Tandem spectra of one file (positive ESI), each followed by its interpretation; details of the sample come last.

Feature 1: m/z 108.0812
81.0705 100 C6H9+ (loss of HCN)
108.0812 28 C7H10N+ precursor
79.0547 22 C6H7+ (loss of CH3N)
80.0580 10
91.0546 7 C7H7+ (loss of NH3)
93.0575 5
67.0548 4 C5H7+ (loss of C2H3N)
Call: Composition C7H10N+; not identified further. Confidence 0.99. Observed at 0.1 min.

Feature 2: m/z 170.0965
170.0965 100 C12H12N+ precursor
92.0500 16 C6H6N+ (loss of C6H6)
93.0578 12 C6H7N+•
153.0703 1 C12H9+ (loss of NH3)
114.1284 1
65.0391 1 C5H5+
85.1054 1
84.9038 1
Call: Composition C12H12N+; not identified further. Likely class: Benzene and substituted derivatives. Confidence 1.00. Observed at 0.1 min.

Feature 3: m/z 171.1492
89.0714 100 C3H9N2O+ (loss of C6H10)
72.0450 97 C3H6NO+ (loss of C6H13N)
171.1492 84 C9H19N2O+ precursor
83.0861 26 C6H11+ (loss of C3H8N2O)
55.0549 11 C4H7+
Call: C9H19N2O+; most likely C9H18N2O as [M+H]+. No structure assigned. Confidence 0.91. Observed at 0.1 min.
Possible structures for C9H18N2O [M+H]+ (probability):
- 0.28 3-Cyclohexyl-1,1-dimethylurea, CN(C)C(=O)NC1CCCCC1
- 0.72 not listed

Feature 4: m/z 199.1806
74.0970 100 C4H12N+
100.0761 30 C5H10NO+ (loss of C6H13N)
199.1806 21 C11H23N2O+ precursor
83.0861 7 C6H11+
72.0451 6 C3H6NO+
Call: C11H23N2O+; most likely C11H22N2O as [M+H]+. No structure assigned. Likely class: Organic carbonic acids and derivatives. Confidence 0.96. Observed at 0.2 min.
Possible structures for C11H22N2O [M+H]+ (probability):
- 0.20 3-cyclohexyl-1,1-diethylurea, CCN(CC)C(=O)NC1CCCCC1
- 0.80 not listed

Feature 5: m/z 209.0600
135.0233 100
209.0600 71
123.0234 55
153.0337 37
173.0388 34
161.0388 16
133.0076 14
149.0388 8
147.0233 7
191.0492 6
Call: Formula only (level 4): ion C14H9O2+; adduct uncertain. Observed at 0.4 min.

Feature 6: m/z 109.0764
109.0763 100 C6H9N2+ precursor
67.0549 19 C5H7+ (loss of CH2N2)
81.0701 10
68.0500 5 C4H6N+ (loss of C2H3N)
67.9355 5
82.0656 4 C5H8N+ (loss of HCN)
Call: C6H9N2+; most likely C6H8N2 as [M+H]+. No structure assigned. Likely class: Diazines. Confidence 0.99. Observed at 0.4 min.
Possible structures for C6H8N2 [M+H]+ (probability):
- 0.30 2,6-dimethylpyrazine, Cc1cncc(C)n1
- 0.08 2,5-dimethylpyrazine, Cc1cnc(C)cn1
- 0.62 not listed

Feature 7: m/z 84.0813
84.0813 100 C5H10N+ precursor
56.0501 76 C3H6N+ (loss of C2H4)
53.0029 20
Call: Composition C5H10N+; not identified further. Confidence 0.91. Observed at 0.5 min.
Possible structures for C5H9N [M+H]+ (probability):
- 0.16 Pentanenitrile, CCCCC#N
- 0.04 2-methyl-3-methylideneazetidine, C=C1CNC1C
- 0.80 not listed

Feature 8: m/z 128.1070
128.1071 100 C7H14NO+ precursor
72.0813 47 C4H10N+ (loss of C3H4O)
58.0295 28 C2H4NO+ (loss of C5H10)
69.9616 18
83.0860 18 C6H11+ (loss of CH3NO)
69.0705 11 C5H9+ (loss of C2H5NO)
87.9722 10
55.0551 10 C4H7+ (loss of C3H7NO)
71.9408 10
70.9584 9
60.0452 8 C2H6NO+ (loss of C5H8)
86.0969 7 C5H12N+ (loss of C2H2O)
55.9461 6
58.0659 6 C3H8N+ (loss of C4H6O)
54.9382 6
82.0655 6 C5H8N+ (loss of C2H6O)
57.0705 4 C4H9+ (loss of C3H5NO)
91.9231 4
Call: Composition C7H14NO+; not identified further. Confidence 0.97. Observed at 0.5 min.

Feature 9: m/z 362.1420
362.1416 100 C13H25NNaO9+ precursor
200.0892 17 C7H15NNaO4+
203.0525 11 C6H12NaO6+
152.0681 3 C6H11NNaO2+
302.1203 2
314.1184 2
130.0864 1 C6H12NO2+
128.0443 1
Call: C13H25NNaO9+; most likely C13H25NO9 as [M+Na]+. No structure assigned. Confidence 0.96. Observed at 0.6 min.

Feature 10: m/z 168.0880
168.0880 100 C6H10N5O+ precursor
136.0618 99 C5H6N5+ (loss of CH4O)
94.0404 22 C4H4N3+ (loss of C2H6N2O)
141.0770 14 C5H9N4O+ (loss of HCN)
84.0449 10 C4H6NO+ (loss of C2H4N4)
153.0645 4
158.0662 3
Call: C6H10N5O+; most likely C6H9N5O as [M+H]+. No structure assigned. Confidence 0.97. Observed at 0.7 min.
Possible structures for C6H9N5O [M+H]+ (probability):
- 0.23 6-methoxy-5,7-dihydro-4H-purin-2-amine, COC1=NC(N)=NC2N=CNC12
- 0.07 4-methoxy-8-methylidene-1H-1,3,5,7-tetrazocin-2-amine, C=C1N=CN=C(OC)N=C(N)N1
- 0.03 6-methoxy-1,4-dihydropyrrolo[2,3-d]imidazole-2,5-diamine, COc1c(N)[nH]c2nc(N)[nH]c12
- 0.67 not listed

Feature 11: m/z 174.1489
174.1487 100 C9H20NO2+ precursor
98.0968 35 C6H12N+ (loss of C3H8O2)
156.1383 22 C9H18NO+ (loss of H2O)
116.1072 12 C6H14NO+ (loss of C3H6O)
59.0498 10 C3H7O+
114.0916 5 C6H12NO+ (loss of C3H8O)
81.0704 4 C6H9+ (loss of C3H11NO2)
70.0657 3 C4H8N+
96.0813 3 C6H10N+ (loss of C3H10O2)
58.0658 3 C3H8N+
55.0549 2 C4H7+
138.1280 2 C9H16N+ (loss of 2 H2O)
69.0705 2 C5H9+
72.0814 2 C4H10N+
132.0808 2
156.0404 2
56.0501 2 C3H6N+
86.0607 2 C4H8NO+ (loss of C5H12O)
Call: Composition C9H20NO2+; not identified further. Confidence 1.00. Observed at 0.7 min.
Possible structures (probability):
- 0.30 Triisopropanolamine, CC(O)CN(CC(C)O)CC(C)O as [M+H-H2O]+
- 0.14 1-(2,6-dimethylmorpholin-4-yl)propan-2-ol, CC(O)CN1CC(C)OC(C)C1 as [M+H]+
- 0.56 not listed

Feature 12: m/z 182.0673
140.0454 100 C5H6N3O2+ (loss of CH2N2)
154.0723 57 C5H8N5O+ (loss of CO)
141.0294 41
182.0672 36 C6H8N5O2+ precursor
97.0400 30 C4H5N2O+ (loss of C2H3N3O)
86.0354 26
121.0511 8 C5H5N4+ (loss of CH3NO2)
112.9671 8
60.0563 8
137.0458 7 C5H5N4O+ (loss of CH3NO)
126.0775 7
113.0349 6 C4H5N2O2+ (loss of C2H3N3)
136.0758 5
127.0615 4 C4H7N4O+ (loss of C2HNO)
96.0561 4
138.0776 3
112.0508 3
69.0453 3
Call: C6H8N5O2+; most likely C6H7N5O2 as [M+H]+. No structure assigned. Confidence 0.96. Observed at 0.7 min.
Possible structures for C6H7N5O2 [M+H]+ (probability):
- 0.12 NC1=NC(=O)C2NC=NC2C(=O)N1
- 0.11 4-hydroxy-2-imino-1,4a,8,8a-tetrahydropteridin-7-one, NC1=NC2NC(=O)C=NC2C(=O)N1
- 0.06 NC(N)=NC(=O)c1c[nH]c(=O)cn1 (in silico)
- 0.05 2-amino-4a,5,7,8-tetrahydropteridine-4,6-dione, NC1=NC(=O)C2NC(=O)CNC2=N1
- 0.66 not listed

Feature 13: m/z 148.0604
84.0449 100 C4H6NO+ (loss of CH2O2 + H2O)
102.0553 23 C4H8NO2+ (loss of CH2O2)
130.0500 13 C5H8NO3+ (loss of H2O)
56.0502 5 C3H6N+ (loss of C2H4O4)
133.0347 4
85.0288 4 C4H5O2+ (loss of CH5NO2)
56.9655 3
Call: Neutral formula C5H9NO4 ([M+H]+); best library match glutamic acid, SMILES NC(CCC(=O)O)C(=O)O. Class: Organic acids and derivatives / Carboxylic acids and derivatives. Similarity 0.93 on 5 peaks. Observed at 0.7 min.

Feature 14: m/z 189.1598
84.0813 100 C5H10N+
130.0863 57 C6H12NO2+ (loss of C3H9N)
60.0814 35 C3H10N+
189.1597 26 C9H21N2O2+ precursor
133.0347 15
159.0501 6
151.0453 4
144.1385 4
171.0501 4
Call: Composition C9H21N2O2+; not identified further. Likely class: Carboxylic acids and derivatives. Confidence 1.00. Observed at 0.7 min.

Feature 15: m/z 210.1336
106.0866 100 C4H12NO2+
210.1335 42 C8H20NO5+ precursor
88.0762 33 C4H10NO+
118.0864 20 C5H12NO2+ (loss of C3H8O3)
70.0657 12 C4H8N+
192.1229 5 C8H18NO4+ (loss of H2O)
57.0342 5 C3H5O+
Call: Composition C8H20NO5+; not identified further. Likely class: Organonitrogen compounds. Confidence 1.00. Observed at 0.7 min.

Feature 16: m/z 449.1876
128.0708 100 C6H10NO2+
84.0449 23 C4H6NO+
173.0922 17 C7H13N2O3+
191.1026 16 C7H15N2O4+
130.0500 9 C5H8NO3+
82.0657 8 C5H8N+
431.1774 6 C17H27N4O9+ (loss of H2O)
239.1026 5 C11H15N2O4+
102.0554 5 C4H8NO2+
241.0820 5 C10H13N2O5+
257.1130 3
193.0971 3
Call: C17H29N4O10+; most likely C17H28N4O10 as [M+H]+. No structure assigned. Likely class: Carboxylic acids and derivatives. Confidence 1.00. Observed at 0.7 min.
Possible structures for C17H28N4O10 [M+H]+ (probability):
- 0.11 NC(CCCC(NC(=O)CCC(NC(=O)C(N)CCC(=O)O)C(=O)O)C(=O)O)C(=O)O (in silico)
- 0.07 NC(CCCC(NC(=O)CCC(NC(=O)CCC(N)C(=O)O)C(=O)O)C(=O)O)C(=O)O (in silico)
- 0.82 not listed

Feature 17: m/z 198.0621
180.0516 100 C6H6N5O2+ (loss of H2O)
198.0621 97 C6H8N5O3+ precursor
137.0458 96 C5H5N4O+ (loss of CH3NO2)
86.0354 31
112.0507 15 C4H6N3O+ (loss of C2H2N2O2)
156.0403 10 C5H6N3O3+ (loss of CH2N2)
152.0568 10 C5H6N5O+ (loss of CH2O2)
142.0724 8
109.0512 6 C4H5N4+ (loss of C2H3NO3)
113.0348 5 C4H5N2O2+ (loss of C2H3N3O)
163.0252 5
110.0352 5 C4H4N3O+ (loss of C2H4N2O2)
170.0676 4
166.0725 3
Call: C6H8N5O3+; most likely C6H7N5O3 as [M+H]+. No structure assigned. Confidence 0.96. Observed at 0.8 min.
Possible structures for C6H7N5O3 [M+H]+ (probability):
- 0.33 CN1C(=O)NC2=NNC=NC2(O)C1=O
- 0.04 2-amino-4-hydroxy-9-methyl-1H-purine-6,8-dione, CN1C(=O)N=C2C(=O)NC(N)=NC21O
- 0.63 not listed

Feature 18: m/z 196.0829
181.0594 100 C6H7N5O2+•
196.0829 95 C7H10N5O2+ precursor
164.0567 13 C6H6N5O+ (loss of CH4O)
165.0646 9
167.9827 7
152.0568 5 C5H6N5O+ (loss of C2H4O)
Call: C7H10N5O2+; most likely C7H9N5O2 as [M+H]+. No structure assigned. Confidence 0.94. Observed at 0.8 min.
Possible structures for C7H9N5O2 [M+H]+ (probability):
- 0.06 2-Amino-4-hydroxy-6-(hydroxymethyl)-7,8-dihydropteridine, Nc1nc(=O)c2c([nH]1)NCC(CO)=N2
- 0.04 2-amino-8-(methoxymethyl)-1,7-dihydropurin-6-one, COCc1nc2nc(N)[nH]c(=O)c2[nH]1
- 0.90 not listed

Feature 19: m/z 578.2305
128.0707 100 C6H10NO2+
84.0449 26 C4H6NO+
239.1024 24 C11H15N2O4+
302.1349 16 C12H20N3O6+
368.1459 14 C16H22N3O7+
193.0971 13 C10H13N2O2+
130.0500 9 C5H8NO3+
173.0923 9 C7H13N2O3+
102.0556 9 C4H8NO2+
431.1774 7
82.0657 7 C5H8N+
322.1389 6
241.0807 6
191.1021 5
542.2031 5
165.1022 5 C9H13N2O+
413.1646 3
257.1122 3
Call: C22H36N5O13+; most likely C22H35N5O13 as [M+H]+. No structure assigned. Likely class: Carboxylic acids and derivatives. Confidence 0.97. Observed at 0.8 min.
Possible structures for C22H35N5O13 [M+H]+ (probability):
- 0.11 NC(CCC(=O)NC(CCCC(NC(=O)CCC(NC(=O)CCC(N)C(=O)O)C(=O)O)C(=O)O)C(=O)O)C(=O)O (in silico)
- 0.05 NC(CCCC(NC(=O)CCC(NC(=O)CCC(NC(=O)CCC(N)C(=O)O)C(=O)O)C(=O)O)C(=O)O)C(=O)O (in silico)
- 0.84 not listed

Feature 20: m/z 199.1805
74.0971 100 C4H12N+
100.0761 28 C5H10NO+ (loss of C6H13N)
199.1806 24 C11H23N2O+ precursor
83.0861 7 C6H11+
98.9846 6
72.0451 6 C3H6NO+
181.0551 5
138.0504 4
Call: C11H23N2O+; most likely C11H22N2O as [M+H]+. No structure assigned. Likely class: Organic carbonic acids and derivatives. Confidence 0.94. Observed at 0.8 min.
Possible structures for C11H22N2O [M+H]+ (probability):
- 0.20 3-cyclohexyl-1,1-diethylurea, CCN(CC)C(=O)NC1CCCCC1
- 0.80 not listed

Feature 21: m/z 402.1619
240.1091 100 C9H14N5O3+
196.0829 65
222.0985 25 C9H12N5O2+
165.0646 24
168.0880 24
166.0723 12
180.0880 10
179.0802 6
178.0724 5
154.0723 4
Call: C15H24N5O8+; most likely C15H23N5O8 as [M+H]+. No structure assigned. Likely class: Pteridines and derivatives. Confidence 0.97. Observed at 0.9 min.
Possible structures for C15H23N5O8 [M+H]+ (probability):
- 0.17 CC(OC1OC(CO)C(O)C(O)C1O)C(O)C1=Nc2c(nc(N)[nH]c2=O)NC1 (in silico)
- 0.83 not listed

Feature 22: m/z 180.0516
180.0515 100 C6H6N5O2+ precursor
163.0250 4
152.0567 4 C5H6N5O+ (loss of CO)
162.0912 3
153.0408 3 C5H5N4O2+ (loss of HCN)
110.0352 3 C4H4N3O+ (loss of C2H2N2O)
125.0460 2 C4H5N4O+ (loss of C2HNO)
137.0459 2 C5H5N4O+ (loss of HNCO)
135.0303 1 C5H3N4O+ (loss of CH3NO)
118.0653 1
134.0968 1
Call: C6H6N5O2+; most likely C6H5N5O2 as [M+H]+. No structure assigned. Likely class: Pteridines and derivatives. Confidence 0.96. Observed at 0.9 min.
Possible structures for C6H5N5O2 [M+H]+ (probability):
- 0.28 Xanthopterin, Nc1nc(O)c2[nH]c(=O)cnc2n1
- 0.19 Isoxanthopterin, N=c1nc(O)c2ncc(O)nc2[nH]1
- 0.07 2,3-diaminopyrrolo[3,4-b]pyrazine-5,7-dione, Nc1nc2c(nc1N)C(=O)NC2=O
- 0.04 2-amino-1-methylpurine-6,8-dione, Cn1c(N)nc2c(c1=O)=NC(=O)N=2
- 0.42 not listed

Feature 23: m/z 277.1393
84.0449 100 C4H6NO+
102.0917 96 C5H12NO+
148.0968 86 C6H14NO3+
102.0554 53 C4H8NO2+
58.0658 43 C3H8N+
130.0500 35 C5H8NO3+
148.0606 16 C5H10NO4+
56.0502 12 C3H6N+
74.0607 12 C3H8NO+
170.0812 12 C8H12NO3+
241.0822 9
168.0657 7 C8H10NO3+
88.0398 6 C3H6NO2+
231.0970 6
74.0243 6 C2H4NO2+
185.0922 6 C8H13N2O3+ (loss of C3H8O3)
260.1131 5 C11H18NO6+ (loss of NH3)
214.0717 4 C9H12NO5+ (loss of C2H9NO)
Call: C11H21N2O6+; most likely C11H20N2O6 as [M+H]+. No structure assigned. Likely class: Carboxylic acids and derivatives. Confidence 0.98. Observed at 0.9 min.
Possible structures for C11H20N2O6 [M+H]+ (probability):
- 0.12 CCOCCC(NC(=O)CCC(N)C(=O)O)C(=O)O (in silico)
- 0.88 not listed

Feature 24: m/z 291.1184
102.0553 100 C4H8NO2+
84.0449 55 C4H6NO+
162.0760 39 C6H12NO4+
259.0786 33
56.0501 33 C3H6N+
168.0656 28 C8H10NO3+
74.0606 25 C3H8NO+
120.0658 20 C4H10NO3+
130.0500 19 C5H8NO3+
231.0972 12 C9H15N2O5+ (loss of C2H4O2)
185.0922 9 C8H13N2O3+
214.0703 9
74.0241 7 C2H4NO2+
144.0649 6 C6H10NO3+
159.0273 6
274.0911 6
186.0753 5
140.0702 4 C7H10NO2+
Call: C11H19N2O7+; most likely C11H18N2O7 as [M+H]+. No structure assigned. Likely class: Carboxylic acids and derivatives. Confidence 1.00. Observed at 0.9 min.
Possible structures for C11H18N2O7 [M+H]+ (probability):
- 0.12 CC(=O)OCCC(NC(=O)CCC(N)C(=O)O)C(=O)O (in silico)
- 0.88 not listed

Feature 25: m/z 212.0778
152.0566 100 C5H6N5O+ (loss of C2H4O2)
180.0516 42 C6H6N5O2+ (loss of CH4O)
137.0458 27 C5H5N4O+ (loss of C2H5NO2)
212.0776 18 C7H10N5O3+ precursor
153.0407 12 C5H5N4O2+ (loss of C2H5NO)
135.0301 7 C5H3N4O+ (loss of C2H7NO2)
110.0351 6 C4H4N3O+
112.0507 4
86.0354 3
166.9850 3
184.0831 3
Call: C7H10N5O3+; most likely C7H9N5O3 as [M+H]+. No structure assigned. Confidence 0.96. Observed at 0.9 min.

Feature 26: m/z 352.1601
190.1074 100 C8H16NO4+
172.0963 24 C8H14NO3+
85.0289 24 C4H5O2+
86.0605 23 C4H8NO+
116.0711 9 C5H10NO2+
145.0496 6 C6H9O4+
97.0287 5 C5H5O2+
100.0758 5 C5H10NO+
61.0292 5 C2H5O2+
127.0387 4
271.8910 4
69.0341 4
170.1785 3
Call: Composition C14H26NO9+; not identified further. Confidence 0.96. Observed at 1.0 min.

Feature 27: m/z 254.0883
236.0775 100 C9H10N5O3+ (loss of H2O)
254.0885 87 C9H12N5O4+ precursor
162.0913 66 C8H10N4+•
193.0716 49 C8H9N4O2+ (loss of CH3NO2)
74.0970 43
175.0613 43 C8H7N4O+ (loss of CH5NO3)
180.0516 22 C6H6N5O2+ (loss of C3H6O2)
86.0354 20
168.0771 19 C7H10N3O2+ (loss of C2H2N2O2)
221.0250 19
120.0560 17 C6H6N3+
141.0657 16 C6H9N2O2+
57.0342 14 C3H5O+
126.0540 13 C4H6N4O+•
137.0458 13 C5H5N4O+
120.0810 13
148.0506 12 C7H6N3O+
180.9152 11
Call: C9H12N5O4+; most likely C9H11N5O4 as [M+H]+. No structure assigned. Likely class: Pteridines and derivatives. Confidence 0.94. Observed at 1.0 min.
Possible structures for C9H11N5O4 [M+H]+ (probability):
- 0.07 CCC(=O)C1=Nc2c([nH]c(N)nc2=O)N(O)C1O (in silico)
- 0.04 CC(O)C(O)C1=NC2=NC(=N)NC(=O)C2NC1=O
- 0.04 CC(O)C(=O)C1=Nc2c([nH]c(N)nc2=O)NC1O (in silico)
- 0.85 not listed

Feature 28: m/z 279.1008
104.0532 100 C4H10NS+
133.0319 82 C5H9O2S+ (piece *C(CCSC)C(=O)O)
150.0583 73 C5H12NO2S+
84.0449 72 C4H6NO+
56.0502 34 C3H6N+
130.0500 21 C5H8NO3+
102.0554 12 C4H8NO2+ (piece *CCC(N)C(=O)O)
61.0113 12 C2H5S+
168.0656 11 C8H10NO3+
216.0691 10 C9H14NO3S+ (loss of CH5NO2)
262.0747 5 C10H16NO5S+ (loss of NH3)
170.0634 5 C8H12NOS+
122.0603 4 C7H8NO+
279.1008 4 C10H19N2O5S+ precursor
164.9839 3
131.0167 3 C5H7O2S+
Call: [M+H]+ of gamma-Glutamylmethionine (C10H18N2O5S); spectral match. CSCCC(N=C(O)CCC(N)C(=O)O)C(=O)O Regioisomers cannot be ruled out by MS2. Compound class: Organic acids and derivatives > Carboxylic acids and derivatives. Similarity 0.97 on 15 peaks. Observed at 1.0 min.

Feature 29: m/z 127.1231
84.0813 100 C5H10N+ (loss of C2H5N)
58.0658 12 C3H8N+ (loss of C4H7N)
110.0238 6
127.1233 4 C7H15N2+ precursor
Call: Composition C7H15N2+; not identified further. Confidence 1.00. Observed at 1.1 min.

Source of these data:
Sample origin: Synechococcus elongatus
Instrument: Q Exactive HF
Preparation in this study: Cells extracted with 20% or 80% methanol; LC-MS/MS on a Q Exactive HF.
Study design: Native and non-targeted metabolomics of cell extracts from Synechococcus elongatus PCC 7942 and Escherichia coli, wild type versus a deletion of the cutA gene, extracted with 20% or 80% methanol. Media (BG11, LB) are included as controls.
Strain: PCC 7942
Extract: 80% methanol
Genotype: wild type
Dataset: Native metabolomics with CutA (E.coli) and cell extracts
Tags: Native metabolomics, CutA
